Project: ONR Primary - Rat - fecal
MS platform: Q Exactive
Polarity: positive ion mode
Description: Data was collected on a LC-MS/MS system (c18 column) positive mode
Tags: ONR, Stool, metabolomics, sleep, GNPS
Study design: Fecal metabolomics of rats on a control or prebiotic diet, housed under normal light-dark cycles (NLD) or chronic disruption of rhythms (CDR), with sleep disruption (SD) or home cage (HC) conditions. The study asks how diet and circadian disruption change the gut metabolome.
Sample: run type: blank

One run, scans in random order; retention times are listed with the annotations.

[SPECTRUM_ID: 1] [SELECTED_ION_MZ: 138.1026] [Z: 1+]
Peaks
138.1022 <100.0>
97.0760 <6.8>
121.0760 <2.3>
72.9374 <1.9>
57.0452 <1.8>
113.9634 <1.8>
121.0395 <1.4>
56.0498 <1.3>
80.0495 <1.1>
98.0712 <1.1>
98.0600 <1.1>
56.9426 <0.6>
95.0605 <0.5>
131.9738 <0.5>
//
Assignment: The ion is C7H12N3+. It comes off at 829 s.
Assigned peaks: 138.1022 = precursor | 121.0760 = C7H9N2+ (loss of NH3) | 98.0712 = C4H8N3+ (loss of C3H4) | 97.0760 = C5H9N2+ (loss of C2H3N) | 95.0605 = C5H7N2+ (loss of C2H5N) | 80.0495 = C5H6N+ (loss of C2H6N2) | 57.0452 = C2H5N2+ (loss of C5H7N) | 56.0498 = C3H6N+ (loss of C4H6N2)

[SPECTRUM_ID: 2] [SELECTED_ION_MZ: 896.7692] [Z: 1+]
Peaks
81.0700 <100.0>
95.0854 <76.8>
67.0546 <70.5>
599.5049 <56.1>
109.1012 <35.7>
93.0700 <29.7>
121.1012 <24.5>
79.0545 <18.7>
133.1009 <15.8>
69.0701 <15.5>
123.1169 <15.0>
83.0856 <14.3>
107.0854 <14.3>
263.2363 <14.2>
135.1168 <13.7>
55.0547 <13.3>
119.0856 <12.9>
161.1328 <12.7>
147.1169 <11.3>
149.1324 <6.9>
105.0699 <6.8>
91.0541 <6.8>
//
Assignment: Lipid: TG 54:6 (C57H98O6, [M+NH4]+). It comes off at 756 s.
Assigned peaks: 599.5049 = C39H67O4+ | 263.2363 = C18H31O+ | 161.1328 = C12H17+ | 149.1324 = C11H17+ | 147.1169 = C11H15+ | 135.1168 = C10H15+ | 133.1009 = C10H13+ | 123.1169 = C9H15+ | 121.1012 = C9H13+ | 119.0856 = C9H11+ | 109.1012 = C8H13+ | 107.0854 = C8H11+ | 105.0699 = C8H9+ | 95.0854 = C7H11+ | 93.0700 = C7H9+ | 91.0541 = C7H7+ | 83.0856 = C6H11+ | 81.0700 = C6H9+ | 79.0545 = C6H7+ | 69.0701 = C5H9+ | 67.0546 = C5H7+ | 55.0547 = C4H7+

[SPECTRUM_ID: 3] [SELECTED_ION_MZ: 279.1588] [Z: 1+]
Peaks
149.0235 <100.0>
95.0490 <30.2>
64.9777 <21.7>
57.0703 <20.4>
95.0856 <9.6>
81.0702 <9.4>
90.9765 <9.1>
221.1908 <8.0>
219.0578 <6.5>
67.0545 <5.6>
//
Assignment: Ion C16H23O4+, likely [M+H]+ of C16H22O4; structure open. Likely class: Benzene and substituted derivatives. It comes off at 156 s.
Assigned peaks: 149.0235 = C8H5O3+ | 95.0856 = C7H11+ | 95.0490 = C6H7O+ | 81.0702 = C6H9+ | 67.0545 = C5H7+ | 57.0703 = C4H9+
Ranked candidates for C16H22O4 [M+H]+: Dibutyl phthalate, CCCCOC(=O)c1ccccc1C(=O)OCCCC 30% | Diisobutyl phthalate, CC(C)COC(=O)c1ccccc1C(=O)OCC(C)C 13% | MEHP, CCCCC(CC)COC(=O)c1ccccc1C(=O)O 3% | none of these 54%

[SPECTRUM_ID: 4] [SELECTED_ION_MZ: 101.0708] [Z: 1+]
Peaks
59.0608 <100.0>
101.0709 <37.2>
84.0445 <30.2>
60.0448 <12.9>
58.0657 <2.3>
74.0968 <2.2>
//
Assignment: Ion C4H9N2O+, likely [M+H]+ of C4H8N2O; structure open. Likely class: Carboxylic acids and derivatives. It comes off at 346 s.
Assigned peaks: 101.0709 = precursor | 84.0445 = C4H6NO+ (loss of NH3) | 60.0448 = C2H6NO+ (loss of C2H3N) | 59.0608 = C2H7N2+ (loss of C2H2O)

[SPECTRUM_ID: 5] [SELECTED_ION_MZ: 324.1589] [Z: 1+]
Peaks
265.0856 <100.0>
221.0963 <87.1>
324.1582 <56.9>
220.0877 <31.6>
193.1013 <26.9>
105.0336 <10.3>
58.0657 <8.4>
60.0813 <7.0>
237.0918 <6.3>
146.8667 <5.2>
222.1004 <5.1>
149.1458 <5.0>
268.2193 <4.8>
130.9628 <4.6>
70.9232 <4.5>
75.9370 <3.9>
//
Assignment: The ion is C20H22NO3+. It comes off at 118 s.
Assigned peaks: 324.1582 = precursor | 265.0856 = C17H13O3+ (loss of C3H9N) | 237.0918 = C16H13O2+ (loss of C4H9NO) | 221.0963 = C16H13O+ | 220.0877 = C16H12O+• | 193.1013 = C15H13+ | 105.0336 = C7H5O+ | 60.0813 = C3H10N+ | 58.0657 = C3H8N+

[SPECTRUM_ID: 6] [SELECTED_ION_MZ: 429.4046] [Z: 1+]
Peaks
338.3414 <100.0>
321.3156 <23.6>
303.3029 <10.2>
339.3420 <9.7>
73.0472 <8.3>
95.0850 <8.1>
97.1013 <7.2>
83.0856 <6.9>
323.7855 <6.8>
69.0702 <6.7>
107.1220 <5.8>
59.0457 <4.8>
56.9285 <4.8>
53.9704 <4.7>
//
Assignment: The ion is C25H53N2O3+. It comes off at 171 s.
Assigned peaks: 338.3414 = C22H44NO+ (loss of C3H9NO2) | 321.3156 = C22H41O+ | 97.1013 = C7H13+ | 95.0850 = C7H11+ | 83.0856 = C6H11+ | 69.0702 = C5H9+

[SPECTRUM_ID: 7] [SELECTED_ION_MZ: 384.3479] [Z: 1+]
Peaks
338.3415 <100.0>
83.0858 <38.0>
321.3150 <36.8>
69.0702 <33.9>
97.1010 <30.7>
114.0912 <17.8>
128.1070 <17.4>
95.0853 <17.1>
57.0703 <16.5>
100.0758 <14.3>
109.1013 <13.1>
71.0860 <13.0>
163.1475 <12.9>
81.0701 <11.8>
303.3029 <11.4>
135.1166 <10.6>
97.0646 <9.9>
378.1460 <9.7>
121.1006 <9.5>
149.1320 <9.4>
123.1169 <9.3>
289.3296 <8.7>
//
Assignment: Ion C23H46NO3+, likely [M+H]+ of C23H45NO3; structure open. It comes off at 171 s.
Assigned peaks: 338.3415 = C22H44NO+ (loss of CH2O2) | 321.3150 = C22H41O+ (loss of CH5NO2) | 163.1475 = C12H19+ | 149.1320 = C11H17+ | 135.1166 = C10H15+ | 128.1070 = C7H14NO+ | 123.1169 = C9H15+ | 121.1006 = C9H13+ | 114.0912 = C6H12NO+ | 109.1013 = C8H13+ | 100.0758 = C5H10NO+ | 97.1010 = C7H13+ | 97.0646 = C6H9O+ | 95.0853 = C7H11+ | 83.0858 = C6H11+ | 81.0701 = C6H9+ | 71.0860 = C5H11+ | 69.0702 = C5H9+ | 57.0703 = C4H9+

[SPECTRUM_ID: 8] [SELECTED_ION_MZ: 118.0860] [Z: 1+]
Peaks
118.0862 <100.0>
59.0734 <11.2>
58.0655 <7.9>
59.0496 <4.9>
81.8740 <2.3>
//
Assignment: The ion is C5H12NO2+. It comes off at 285 s.
Assigned peaks: 118.0862 = precursor | 59.0496 = C3H7O+ (loss of C2H5NO) | 58.0655 = C3H8N+ (loss of C2H4O2)

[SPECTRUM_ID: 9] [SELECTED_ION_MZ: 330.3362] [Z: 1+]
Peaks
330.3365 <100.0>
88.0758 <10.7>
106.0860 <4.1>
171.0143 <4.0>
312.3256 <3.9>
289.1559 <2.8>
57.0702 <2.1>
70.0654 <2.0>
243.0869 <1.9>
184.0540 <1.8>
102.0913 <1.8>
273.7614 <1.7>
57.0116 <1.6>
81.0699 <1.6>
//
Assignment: The ion is C20H44NO2+. It comes off at 151 s.
Assigned peaks: 330.3365 = precursor | 312.3256 = C20H42NO+ (loss of H2O) | 81.0699 = C6H9+ | 57.0702 = C4H9+

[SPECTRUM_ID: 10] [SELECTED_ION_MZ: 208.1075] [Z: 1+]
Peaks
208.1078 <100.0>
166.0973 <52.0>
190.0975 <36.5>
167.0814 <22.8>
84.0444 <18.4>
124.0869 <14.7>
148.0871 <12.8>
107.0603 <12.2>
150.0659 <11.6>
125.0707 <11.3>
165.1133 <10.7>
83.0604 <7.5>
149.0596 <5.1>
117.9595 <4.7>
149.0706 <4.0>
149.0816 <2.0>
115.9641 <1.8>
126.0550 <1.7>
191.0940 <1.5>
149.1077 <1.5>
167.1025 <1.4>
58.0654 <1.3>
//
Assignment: The ion is C10H14N3O2+. It comes off at 347 s.
Assigned peaks: 208.1078 = precursor | 190.0975 = C10H12N3O+ (loss of H2O) | 167.0814 = C8H11N2O2+ (loss of C2H3N) | 166.0973 = C8H12N3O+ (loss of C2H2O) | 150.0659 = C7H8N3O+ (loss of C3H6O) | 149.0706 = C8H9N2O+ (loss of C2H5NO) | 149.0596 = C9H9O2+ (loss of CH5N3) | 148.0871 = C8H10N3+ (loss of C2H4O2) | 125.0707 = C6H9N2O+ (loss of C4H5NO) | 124.0869 = C6H10N3+ (loss of C4H4O2) | 107.0603 = C6H7N2+ | 84.0444 = C4H6NO+ | 83.0604 = C4H7N2+

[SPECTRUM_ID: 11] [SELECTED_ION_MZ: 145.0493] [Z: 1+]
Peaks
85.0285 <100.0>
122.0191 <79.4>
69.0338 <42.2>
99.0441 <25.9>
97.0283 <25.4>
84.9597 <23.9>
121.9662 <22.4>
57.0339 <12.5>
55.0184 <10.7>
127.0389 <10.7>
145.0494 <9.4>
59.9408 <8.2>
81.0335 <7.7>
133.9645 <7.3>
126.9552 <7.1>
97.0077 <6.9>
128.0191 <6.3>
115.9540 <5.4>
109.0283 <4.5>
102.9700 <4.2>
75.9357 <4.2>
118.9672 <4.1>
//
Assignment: The ion is C6H9O4+. Likely class: Oxepanes. It comes off at 15 s.
Assigned peaks: 145.0494 = precursor | 127.0389 = C6H7O3+ (loss of H2O) | 109.0283 = C6H5O2+ (loss of 2 H2O) | 99.0441 = C5H7O2+ (loss of CH2O2) | 97.0283 = C5H5O2+ (loss of CH4O2) | 85.0285 = C4H5O2+ (loss of C2H4O2) | 81.0335 = C5H5O+ (loss of CH2O2 + H2O) | 69.0338 = C4H5O+ (loss of C2H4O3) | 57.0339 = C3H5O+ (loss of C3H4O3) | 55.0184 = C3H3O+ (loss of C3H6O3)

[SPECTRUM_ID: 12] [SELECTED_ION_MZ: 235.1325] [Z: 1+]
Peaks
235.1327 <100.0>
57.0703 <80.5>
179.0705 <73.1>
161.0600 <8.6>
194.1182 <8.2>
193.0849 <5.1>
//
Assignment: The ion is C14H19O3+. It comes off at 625 s.
Assigned peaks: 235.1327 = precursor | 179.0705 = C10H11O3+ (loss of C4H8) | 161.0600 = C10H9O2+ (loss of C4H10O) | 57.0703 = C4H9+

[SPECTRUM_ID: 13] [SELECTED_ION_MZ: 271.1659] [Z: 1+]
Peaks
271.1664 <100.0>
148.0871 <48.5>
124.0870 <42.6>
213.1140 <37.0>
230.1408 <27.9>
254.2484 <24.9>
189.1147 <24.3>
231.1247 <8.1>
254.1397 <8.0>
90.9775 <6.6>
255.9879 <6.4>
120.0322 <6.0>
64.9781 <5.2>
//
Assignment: The ion is C14H19N6+. Another ion of the same compound would help confirm this. It comes off at 352 s.
Assigned peaks: 271.1664 = precursor | 254.1397 = C14H16N5+ (loss of NH3) | 230.1408 = C12H16N5+ (loss of C2H3N) | 213.1140 = C12H13N4+ (loss of C2H6N2) | 148.0871 = C8H10N3+ | 124.0870 = C6H10N3+
